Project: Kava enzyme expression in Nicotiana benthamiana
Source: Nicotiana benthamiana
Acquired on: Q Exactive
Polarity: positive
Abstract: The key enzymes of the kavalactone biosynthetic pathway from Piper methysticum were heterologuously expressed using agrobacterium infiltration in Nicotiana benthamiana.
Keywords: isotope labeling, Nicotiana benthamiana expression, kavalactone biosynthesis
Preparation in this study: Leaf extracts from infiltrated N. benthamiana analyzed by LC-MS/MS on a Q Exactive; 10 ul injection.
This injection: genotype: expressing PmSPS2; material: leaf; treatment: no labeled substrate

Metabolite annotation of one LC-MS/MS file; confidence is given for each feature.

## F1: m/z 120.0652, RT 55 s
# top [above 60% of base peak]
74.0600 [C3H8NO+ (loss of CH2O2)]
# high [25-60%]
56.0497 [C3H6N+ (loss of CH2O2 + H2O)]
# mid [5-25%]
102.0549 [C4H8NO2+ (loss of H2O)]; 120.0655 [C4H10NO3+ precursor]; 84.0442 [C4H6NO+ (loss of 2 H2O)]
# low [below 5%]
57.0337; 60.0444
Assignment: C4H10NO3+; most likely C4H9NO3 as [M+H]+. No structure assigned. Class: Carboxylic acids and derivatives.
Chance of each structure for C4H9NO3 [M+H]+: threonine, CC(O)C(N)C(=O)O: 0.16 | other: 0.84

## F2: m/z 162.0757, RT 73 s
# top [above 60% of base peak]
84.0443 [C4H6NO+ (loss of C2H6O3)]; 116.0704 [C5H10NO2+ (loss of CH2O2)]
# high [25-60%]
130.0497 [C5H8NO3+ (loss of CH4O)]
# mid [5-25%]
145.0839; 145.0494 [C6H9O4+ (loss of NH3)]; 162.0757 [C6H12NO4+ precursor]; 144.0805; 56.0496 [C3H6N+]; 84.9596
# low [below 5%]
102.0547 [C4H8NO2+ (loss of C2H4O2)]
Assignment: C6H11NO4, seen as [M+H]+. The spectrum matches Glutamic acid gamma methyl ester, COC(=O)CCC(N)C(=O)O (MSI level 2). Regioisomers cannot be ruled out by MS2.

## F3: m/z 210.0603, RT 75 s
# top [above 60% of base peak]
129.0181 [C5H5O4+ (loss of CH7NO3)]
# high [25-60%]
157.0129 [C6H5O5+ (loss of 2 H2O + NH3)]; 147.0284 [C5H7O5+ (loss of CH5NO2)]; 139.0022
# mid [5-25%]
175.0233 [C6H7O6+ (loss of H2O + NH3)]; 86.0963
# low [below 5%]
151.0582; 129.1019; 68.9970; 84.0806
Assignment: Composition C6H12NO7+; not identified further.

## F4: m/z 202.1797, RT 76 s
# top [above 60% of base peak]
202.1799 [C11H24NO2+ precursor]
# high [25-60%]
102.0912 [C5H12NO+]
# mid [5-25%]
62.0601 [C2H8NO+]; 101.9496; 84.0806 [C5H10N+]
# low [below 5%]
138.1273; 119.9601; 160.9868; 137.9710; 144.0811
Assignment: Formula C11H23NO2, ion [M+H]+. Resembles 4-Hydroxy-1-(2-hydroxyethyl)-2,2,6,6-tetramethylpiperidine (CC1(C)CC(O)CC(C)(C)N1CCO) but not peak for peak; possibly an isomer.

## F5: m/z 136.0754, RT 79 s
# top [above 60% of base peak]
91.0541 [C7H7+ (loss of CH3NO)]; 136.0755 [C8H10NO+ precursor]; 119.0489 [C8H7O+ (loss of NH3)]
# mid [5-25%]
118.0650 [C8H8N+ (loss of H2O)]
# low [below 5%]
109.0645; 107.0491
Assignment: Composition C8H10NO+; not identified further. May be an in-source fragment.

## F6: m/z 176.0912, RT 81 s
# top [above 60% of base peak]
130.0860 [C6H12NO2+ (loss of CH2O2)]; 70.0650 [C4H8N+]
# high [25-60%]
88.0755 [C4H10NO+ (loss of C3H4O3)]; 130.0496 [C5H8NO3+ (loss of C2H6O)]; 134.0809 [C5H12NO3+ (loss of C2H2O)]; 71.0490 [C4H7O+]
# mid [5-25%]
130.0324; 176.0914 [C7H14NO4+ precursor]; 90.0548 [C3H8NO2+ (loss of C4H6O2)]; 116.0705 [C5H10NO2+ (loss of C2H4O2)]
Assignment: C7H14NO4+; most likely C7H13NO4 as [M+H]+. No structure assigned.
Chance of each structure for C7H13NO4 [M+H]+: 5-acetamido-2-hydroxypentanoic acid, CC(=O)NCCCC(O)C(=O)O: 0.11 | 2-acetamido-5-hydroxypentanoic acid, CC(=O)NC(CCCO)C(=O)O (in silico): 0.07 | other: 0.82

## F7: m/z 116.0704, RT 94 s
# top [above 60% of base peak]
70.0650 [C4H8N+ pyrrolinium (proline/pyrrolidine immonium)]
# high [25-60%]
116.0704 [C5H10NO2+ precursor]
# mid [5-25%]
88.0755 [C4H10NO+ (loss of CO)]
# low [below 5%]
72.0278; 56.9650
Assignment: Best structure, with high confidence: Proline, O=C(O)C1CCCN1 (C5H9NO2, [M+H]+). Class: Carboxylic acids and derivatives.
Chance of each structure for C5H9NO2 [M+H]+: Proline, O=C(O)C1CCCN1: 0.92 | other: 0.08

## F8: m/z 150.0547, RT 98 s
# top [above 60% of base peak]
150.0547 [C8H8NO2+ precursor]
# mid [5-25%]
94.0650 [C6H8N+ (loss of C2O2)]; 122.0598 [C7H8NO+ (loss of CO)]; 106.0650 [C7H8N+ (loss of CO2)]; 133.0841
# low [below 5%]
132.0654; 67.0542 [C5H7+ (loss of C3HNO2)]; 131.0683; 122.0189; 104.0527
Assignment: Composition C8H8NO2+; not identified further.
Chance of each structure for C8H9NO3 [M+H-H2O]+: Pyridoxal, Cc1ncc(CO)c(C=O)c1O: 0.47 | other: 0.53

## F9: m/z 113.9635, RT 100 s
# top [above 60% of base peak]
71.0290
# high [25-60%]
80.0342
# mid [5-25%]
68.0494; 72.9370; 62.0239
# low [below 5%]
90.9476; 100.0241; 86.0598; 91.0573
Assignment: No annotation.

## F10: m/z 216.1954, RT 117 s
# top [above 60% of base peak]
216.1955 [C12H26NO2+ precursor]
# high [25-60%]
116.1068 [C6H14NO+]
# mid [5-25%]
76.0756 [C3H10NO+]
# low [below 5%]
85.0646 [C5H9O+]; 123.1169 [C9H15+ (loss of C3H11NO2)]; 160.1334 [C8H18NO2+ (loss of C4H8)]; 84.0806; 70.0649; 72.0807; 86.0963
Assignment: Composition C12H26NO2+; not identified further.

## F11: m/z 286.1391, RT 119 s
# top [above 60% of base peak]
112.0755 [C6H10NO+]
# high [25-60%]
140.0704 [C7H10NO2+]
# mid [5-25%]
70.0651 [C4H8N+]
# low [below 5%]
157.0968 [C7H13N2O2+]
Assignment: C12H20N3O5+; most likely C12H19N3O5 as [M+H]+. No structure assigned.
Chance of each structure for C12H19N3O5 [M+H]+: CC(=O)N1CCCC1C(=O)NC(CCC(N)=O)C(=O)O (in silico): 0.15 | other: 0.85

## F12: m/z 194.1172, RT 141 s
# top [above 60% of base peak]
107.0490 [C7H7O+ (loss of C4H9NO)]; 194.1172 [C11H16NO2+ precursor]; 88.0755 [C4H10NO+]
# mid [5-25%]
135.0438 [C8H7O2+ (loss of C3H9N)]; 127.0703; 58.0653 [C3H8N+]
# low [below 5%]
170.9728; 79.0541; 84.0806; 120.0808
Assignment: C11H16NO2+; most likely C11H15NO2 as [M+H]+. No structure assigned.
Chance of each structure for C11H15NO2 [M+H]+: 2-(morpholin-4-ylmethyl)phenol, Oc1ccccc1CN1CCOCC1: 0.14 | other: 0.86

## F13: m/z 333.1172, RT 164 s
# top [above 60% of base peak]
139.0388 [C7H7O3+]; 171.0649 [C8H11O4+]
# high [25-60%]
85.0283 [C4H5O2+]
# mid [5-25%]
111.0440 [C6H7O2+]; 97.0283 [C5H5O2+]; 127.0388 [C6H7O3+]
# low [below 5%]
207.0646 [C11H11O4+]; 69.0335; 156.0410; 145.0496
Assignment: C14H21O9+; most likely C14H20O9 as [M+H]+. No structure assigned. Class: Organooxygen compounds.
Chance of each structure for C14H20O9 [M+H]+: Koaburaside, COc1cc(OC2OC(CO)C(O)C(O)C2O)cc(OC)c1O: 0.07 | Leonuriside A, COc1cc(O)cc(OC)c1OC1OC(CO)C(O)C(O)C1O: 0.03 | other: 0.90

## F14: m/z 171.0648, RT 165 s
# top [above 60% of base peak]
139.0388 [C7H7O3+ (loss of CH4O)]
# high [25-60%]
111.0439 [C6H7O2+ (loss of C2H4O2)]
# mid [5-25%]
130.0498; 171.0649 [C8H11O4+ precursor]; 84.0443
# low [below 5%]
89.0708; 83.0489; 93.0335; 121.0392; 65.0385
Assignment: C8H11O4+; most likely C8H10O4 as [M+H]+. No structure assigned.

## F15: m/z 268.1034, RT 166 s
# top [above 60% of base peak]
180.0514 [C6H6N5O2+ (loss of C4H8O2)]
# mid [5-25%]
268.1036 [C10H14N5O4+ precursor]; 218.0669 [C9H8N5O2+ (loss of CH6O2)]; 71.0491 [C4H7O+]; 59.0493 [C3H7O+]; 89.0596 [C4H9O2+]
# low [below 5%]
236.0779; 57.0337; 181.0355; 182.0671
Assignment: C10H14N5O4+; most likely C10H13N5O4 as [M+H]+. No structure assigned.

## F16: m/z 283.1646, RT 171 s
# top [above 60% of base peak]
72.0807 [C4H10N+]
# high [25-60%]
266.1381 [C14H20NO4+ (loss of NH3)]; 89.1072 [C4H13N2+]; 153.0543 [C8H9O3+]
# mid [5-25%]
195.0648 [C10H11O4+ (loss of C4H12N2)]; 283.1647 [C14H23N2O4+ precursor]; 126.0912 [C7H12NO+]
# low [below 5%]
265.1540; 114.0910; 194.0811
Assignment: C14H23N2O4+; most likely C14H22N2O4 as [M+H]+. No structure assigned.

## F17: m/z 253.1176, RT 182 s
# top [above 60% of base peak]
166.0859 [C9H12NO2+ (loss of C3H5NO2)]; 120.0807 [C8H10N+]; 60.0445 [C2H6NO+]
# high [25-60%]
197.1169; 129.1021 [C6H13N2O+]; 141.0544; 84.0807 [C5H10N+]
# mid [5-25%]
207.1123 [C11H15N2O2+ (loss of CH2O2)]; 86.0961 [C5H12N+]; 165.0443
Assignment: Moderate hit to Ser-phe, NC(CO)C(=O)NC(Cc1ccccc1)C(=O)O; C12H16N2O4 as [M+H]+. The formula is firmer than the structure.

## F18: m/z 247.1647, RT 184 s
# top [above 60% of base peak]
86.0963 [C5H12N+]; 134.0810 [C5H12NO3+]
# mid [5-25%]
116.0704 [C5H10NO2+]; 144.0654 [C6H10NO3+]; 74.0599 [C3H8NO+]
# low [below 5%]
72.0805; 229.1551; 56.0496; 129.1021; 84.0807
Assignment: Composition C11H23N2O4+; not identified further. Class: Carboxylic acids and derivatives.

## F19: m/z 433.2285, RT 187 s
# top [above 60% of base peak]
74.0599 [C3H8NO+]; 215.1387 [C10H19N2O3+]; 191.1023 [C7H15N2O4+]
# high [25-60%]
197.1282 [C10H17N2O2+]; 86.0963 [C5H12N+]; 173.0918 [C7H13N2O3+]
# mid [5-25%]
225.1229 [C11H17N2O3+]; 102.0547 [C4H8NO2+]; 243.1333 [C11H19N2O4+]; 351.2021 [C17H27N4O4+ (loss of CH6O4)]
Assignment: C18H33N4O8+; most likely C18H32N4O8 as [M+H]+. No structure assigned.

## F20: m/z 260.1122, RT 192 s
# top [above 60% of base peak]
224.0913 [C11H14NO4+ (loss of 2 H2O)]
# high [25-60%]
109.0283 [C6H5O2+]; 116.0704 [C5H10NO2+]
# mid [5-25%]
70.0651 [C4H8N+]; 143.1176; 163.0386 [C9H7O3+ (loss of C2H11NO3)]; 86.0962 [C5H12N+]; 242.1019 [C11H16NO5+ (loss of H2O)]; 127.0388 [C6H7O3+]; 200.0913 [C9H14NO4+ (loss of C2H4O2)]
Assignment: C11H18NO6+; most likely C11H17NO6 as [M+H]+. No structure assigned. Class: Carboxylic acids and derivatives.
Chance of each structure for C11H17NO6 [M+H]+: CC(O)(CC(=O)O)CC(=O)N1CCCC1C(=O)O (in silico): 0.19 | other: 0.81

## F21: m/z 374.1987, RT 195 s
# top [above 60% of base peak]
199.1479 [C15H19+]
# high [25-60%]
217.1583 [C15H21O+]; 157.1009 [C12H13+]
# mid [5-25%]
163.0387 [C9H7O3+]; 159.1166 [C12H15+]; 143.0856 [C11H11+]; 171.1170 [C13H15+]; 86.0964 [C5H12N+]; 106.0651 [C7H8N+]; 231.1196 [C15H19S+]
Assignment: Composition C18H32NO5S+; not identified further. Class: Carboxylic acids and derivatives.

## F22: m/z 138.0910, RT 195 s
# top [above 60% of base peak]
110.0599 [C6H8NO+ (loss of C2H4)]; 109.0521 [C6H7NO+•]
# high [25-60%]
138.0912 [C8H12NO+ precursor]
# mid [5-25%]
121.0646 [C8H9O+ (loss of NH3)]; 92.0493 [C6H6N+ (loss of C2H6O)]
# low [below 5%]
93.0698; 120.0442; 111.0441; 128.9507; 65.0387
Assignment: The ion is best explained as C8H12NO+.

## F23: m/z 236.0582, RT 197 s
# top [above 60% of base peak]
142.0497 [C6H8NO3+ (loss of C2H6O2S)]; 61.0108 [C2H5S+]; 188.0551 [C7H10NO5+ (loss of CH4S)]
# high [25-60%]
148.0472; 170.0445 [C7H8NO4+ (loss of CH6OS)]; 147.0439
# mid [5-25%]
104.0527 [C4H10NS+]; 56.0497 [C3H6N+]; 190.0530 [C7H12NO3S+ (loss of CH2O2)]; 219.1207
Assignment: C8H14NO5S+; most likely C8H13NO5S as [M+H]+. No structure assigned.
Chance of each structure for C8H13NO5S [M+H]+: 2-[(2-carboxyacetyl)amino]-4-methylsulfanylbutanoic acid, CSCCC(NC(=O)CC(=O)O)C(=O)O (in silico): 0.15 | CSCCC(NC(=O)C(=O)CO)C(=O)O (in silico): 0.03 | other: 0.82

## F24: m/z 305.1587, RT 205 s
# top [above 60% of base peak]
125.0959 [C8H13O+]; 143.1064 [C8H15O2+]
# high [25-60%]
97.1010 [C7H13+]
# mid [5-25%]
97.0282 [C5H5O2+]; 83.0854 [C6H11+]; 127.0387 [C6H7O3+]
# low [below 5%]
107.0852 [C8H11+]; 55.0544 [C4H7+]; 69.0334 [C4H5O+]; 109.0283
Assignment: Composition C14H25O7+; not identified further.

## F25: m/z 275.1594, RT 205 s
# top [above 60% of base peak]
86.0963 [C5H12N+]; 162.0757 [C6H12NO4+]
# high [25-60%]
144.0652 [C6H10NO3+]
# mid [5-25%]
120.0804; 268.1393; 84.0441 [C4H6NO+]; 102.0549 [C4H8NO2+]; 72.0806 [C4H10N+]; 257.1277
# low [below 5%]
240.1454
Assignment: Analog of Leu-Glu (CC(C)CC(N)C(=O)NC(CCC(=O)O)C(=O)O); mass difference +14.0157, +CH2. That gives C12H22N2O5 ([M+H]+). The formula is firmer than the structure.

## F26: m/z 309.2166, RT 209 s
# top [above 60% of base peak]
273.1955 [C17H25N2O+ (loss of 2 H2O)]
# high [25-60%]
149.1071 [C9H13N2+]
# mid [5-25%]
132.0806 [C9H10N+]; 291.2061 [C17H27N2O2+ (loss of H2O)]
# low [below 5%]
309.2166 [C17H29N2O3+ precursor]; 130.0647
Assignment: C17H29N2O3+; most likely C17H28N2O3 as [M+H]+. No structure assigned. Class: Pyridines and derivatives.

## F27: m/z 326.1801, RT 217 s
# top [above 60% of base peak]
129.0908 [C7H13O2+]
# high [25-60%]
83.0854 [C6H11+]; 111.0802 [C7H11O+]
# mid [5-25%]
147.1013 [C7H15O3+]
# low [below 5%]
69.0698; 85.0284; 55.0544; 163.0390; 70.0649; 72.0807
Assignment: C13H28NO8+; most likely C13H24O8 as [M+NH4]+. No structure assigned.

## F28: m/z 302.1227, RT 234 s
# top [above 60% of base peak]
182.0808 [C9H12NO3+]
# high [25-60%]
85.0282 [C4H5O2+]; 206.0807 [C11H12NO3+ (loss of C2H8O4)]; 140.0703 [C7H10NO2+]; 97.0282 [C5H5O2+]
# mid [5-25%]
127.0387 [C6H7O3+]; 152.0703 [C8H10NO2+]; 164.0701 [C9H10NO2+]; 178.0858 [C10H12NO2+]; 109.0282 [C6H5O2+]
Assignment: Composition C13H20NO7+; not identified further.

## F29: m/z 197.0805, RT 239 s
# top [above 60% of base peak]
155.0700 [C8H11O3+ (loss of C2H2O)]
# high [25-60%]
140.0466 [C7H8O3+•]
# mid [5-25%]
197.0805 [C10H13O4+ precursor]; 123.0438 [C7H7O2+ (loss of C3H6O2)]
# low [below 5%]
173.0807; 95.0491
Assignment: Composition C10H13O4+; not identified further. Class: Organooxygen compounds.

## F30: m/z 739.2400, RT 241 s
# top [above 60% of base peak]
381.1148 [C16H22NaO9+]
# mid [5-25%]
219.0623 [C10H12NaO4+]; 185.0417 [C6H10NaO5+]
Assignment: Composition C32H44NaO18+; not identified further.

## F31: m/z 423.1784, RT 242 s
# top [above 60% of base peak]
149.0741 [C5H13N2OS+]
# high [25-60%]
293.1158 [C11H21N2O5S+]; 405.1681 [C17H29N2O7S+ (loss of H2O)]; 180.0652 [C9H10NO3+]
# mid [5-25%]
131.0635 [C5H11N2S+]; 102.0371 [C4H8NS+]; 103.0389 [C4H7O3+]; 261.1267 [C11H21N2O3S+]; 126.0545 [C6H8NO2+]; 198.0758 [C9H12NO4+]
Assignment: C17H31N2O8S+; most likely C17H30N2O8S as [M+H]+. No structure assigned.
Chance of each structure for C17H30N2O8S [M+H]+: CC(C)(CO)C(O)C(=O)NCCC(=O)NCCSC(=O)CC(O)CCC(=O)O: 0.11 | CC(O)(CC(=O)O)CC(=O)SCCNC(=O)CCNC(=O)C(O)C(C)(C)CO (in silico): 0.05 | other: 0.84

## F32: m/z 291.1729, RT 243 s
# top [above 60% of base peak]
132.0839 [C6H14NS+]; 273.1956
# high [25-60%]
84.0807 [C5H10N+]
# mid [5-25%]
149.1073 [C9H13N2+]
# low [below 5%]
175.0861; 291.1737 [C13H27N2O3S+ precursor]; 273.1651; 61.0108; 86.0962; 83.0854
Assignment: C13H27N2O3S+; most likely C13H26N2O3S as [M+H]+. No structure assigned.

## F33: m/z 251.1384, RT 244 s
# top [above 60% of base peak]
105.0697 [C8H9+]
# high [25-60%]
122.0962 [C8H12N+]; 234.1120 [C13H16NO3+ (loss of NH3)]
# mid [5-25%]
84.0443 [C4H6NO+]; 163.0387 [C9H7O3+ (loss of C4H12N2)]; 205.1334 [C12H17N2O+ (loss of CH2O2)]; 130.0496 [C5H8NO3+]
# low [below 5%]
251.1387 [C13H19N2O3+ precursor]; 72.0806; 89.1071
Assignment: C13H19N2O3+; most likely C13H18N2O3 as [M+H]+. No structure assigned. Class: Carboxylic acids and derivatives.
Chance of each structure for C13H18N2O3 [M+H]+: 2-amino-5-oxo-5-(2-phenylethylamino)pentanoic acid, NC(CCC(=O)NCCc1ccccc1)C(=O)O (in silico): 0.23 | other: 0.77

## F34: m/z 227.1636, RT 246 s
# top [above 60% of base peak]
133.1010 [C10H13+ (loss of C3H10O3)]; 95.0490 [C6H7O+]; 153.0907 [C9H13O2+ (loss of C4H10O)]
# high [25-60%]
109.0645 [C7H9O+]; 147.1166 [C11H15+ (loss of C2H8O3)]; 97.0647 [C6H9O+]; 173.1323 [C13H17+ (loss of 3 H2O)]; 227.1634 [C13H23O3+ precursor]; 121.1010 [C9H13+]; 99.0803 [C6H11O+]
Assignment: C13H23O3+; most likely C13H22O3 as [M+H]+. No structure assigned.

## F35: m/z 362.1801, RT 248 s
# top [above 60% of base peak]
181.0856 [C10H13O3+]
# mid [5-25%]
75.0440 [C3H7O2+]; 165.0908 [C10H13O2+]
# low [below 5%]
86.0962; 330.0065; 105.0698; 119.0853; 147.0799; 85.0282; 73.0281
Assignment: C16H28NO8+; most likely C16H24O8 as [M+NH4]+. No structure assigned.
Chance of each structure for C16H24O8 [M+NH4]+: COc1cc(C(C)O)cc(OC)c1OC1OC(C)C(O)C(O)C1O (in silico): 0.19 | other: 0.81

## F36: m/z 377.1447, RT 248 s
# top [above 60% of base peak]
243.0871 [C12H11N4O2+]
# high [25-60%]
377.1443 [C17H21N4O6+ precursor]
# mid [5-25%]
99.0438 [C5H7O2+]; 69.0334 [C4H5O+]; 359.1339 [C17H19N4O5+ (loss of H2O)]; 215.0520
# low [below 5%]
57.0336 [C3H5O+]; 359.0728; 81.0333 [C5H5O+]; 71.0490 [C4H7O+]
Assignment: Level 2: Riboflavin | C17H20N4O6 | [M+H]+ | Cc1cc2nc3c(=O)[nH]c(=O)nc-3n(CC(O)C(O)C(O)CO)c2cc1C

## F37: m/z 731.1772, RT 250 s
# top [above 60% of base peak]
377.0836 [C16H18NaO9+]
# mid [5-25%]
359.0729 [C16H16NaO8+]; 215.0522 [C7H12NaO6+]
# low [below 5%]
185.0206 [C9H6NaO3+]; 163.0385; 331.0779; 197.0418; 203.0314; 179.0311
Assignment: Composition C32H36NaO18+; not identified further. Class: Organooxygen compounds.

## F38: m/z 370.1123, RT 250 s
# top [above 60% of base peak]
179.0335 [C9H7O4+]
# mid [5-25%]
111.0438 [C6H7O2+]; 139.0387 [C7H7O3+]; 161.0230 [C9H5O3+]; 129.0544 [C6H9O3+]; 157.0492 [C7H9O4+]; 151.0387 [C8H7O3+]; 107.0489 [C7H7O+]
# low [below 5%]
133.0281 [C8H5O2+]; 83.0490 [C5H7O+]
Assignment: Composition C16H20NO9+; not identified further.
